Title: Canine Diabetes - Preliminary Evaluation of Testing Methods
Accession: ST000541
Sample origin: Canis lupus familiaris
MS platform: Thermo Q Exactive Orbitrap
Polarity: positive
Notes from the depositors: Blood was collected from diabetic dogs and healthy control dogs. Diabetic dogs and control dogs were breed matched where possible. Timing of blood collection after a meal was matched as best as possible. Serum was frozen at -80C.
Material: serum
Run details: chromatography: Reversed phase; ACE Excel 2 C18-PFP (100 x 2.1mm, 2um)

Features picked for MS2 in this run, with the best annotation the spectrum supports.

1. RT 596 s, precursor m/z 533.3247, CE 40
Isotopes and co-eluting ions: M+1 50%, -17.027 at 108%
- above 25% of base peak: 126.022 [C2H8NO3S+], 209.133, 227.143 [C16H19O+], 462.265, 480.277 [C26H42NO5S+]
- 5-25%: 95.086 [C7H11+], 128.103, 128.149, 137.166, 145.101 [C11H13+], 159.115, 199.147, 319.241, 337.253, 391.858
Result: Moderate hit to Taurocholic acid, CC(CCC(=O)NCCS(=O)(=O)O)C1CCC2C3C(O)CC4CC(O)CCC4(C)C3CC(O)C12C; C26H45NO7S as [M+NH4]+. The formula is firmer than the structure. (Steroids and steroid derivatives)

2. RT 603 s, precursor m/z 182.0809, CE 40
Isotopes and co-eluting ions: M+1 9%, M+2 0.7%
- above 25% of base peak: 91.054 [C7H7+], 113.964, 119.049 [C8H7O+], 123.044 [C7H7O2+], 136.076 [C8H10NO+]
- 5-25%: 56.943, 72.937, 95.049 [C6H7O+], 131.974, 147.044 [C9H7O2+], 165.055 [C9H9O3+]
- below 5%: 90.948, 137.079
Result: C9H11NO3, [M+H]+: Tyrosine or an isomer (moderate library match). NC(Cc1ccc(O)cc1)C(=O)O. (Organic acids and derivatives > Carboxylic acids and derivatives)

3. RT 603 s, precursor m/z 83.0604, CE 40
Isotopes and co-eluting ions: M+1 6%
- above 25% of base peak: 56.050 [C3H6N+], 83.060 [C4H7N2+ precursor]
- 5-25%: 67.921, 67.969
Result: Ion formula C4H7N2+; adduct and structure open. Confidence 0.92.
Ranked candidates for C4H6N2 [M+H]+: Fomepizole, Cc1cn[nH]c1 (0.41); 1-Methylimidazole, Cn1ccnc1 (0.11); 4-methylimidazole, Cc1cnc[nH]1 (0.06); none of these (0.42)

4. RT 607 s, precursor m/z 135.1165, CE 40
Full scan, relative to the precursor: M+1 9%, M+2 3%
- above 25% of base peak: 52.051, 71.029, 79.054 [C6H7+], 79.998, 93.070 [C7H9+], 100.006, 107.085 [C8H11+], 135.117 [C10H15+ precursor]
Result: Ion formula C10H15+; adduct and structure open. Confidence 0.99.

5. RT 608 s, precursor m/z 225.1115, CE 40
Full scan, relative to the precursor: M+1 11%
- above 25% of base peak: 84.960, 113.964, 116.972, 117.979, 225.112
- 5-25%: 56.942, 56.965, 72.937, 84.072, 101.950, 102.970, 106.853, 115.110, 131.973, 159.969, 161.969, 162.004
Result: Unknown.
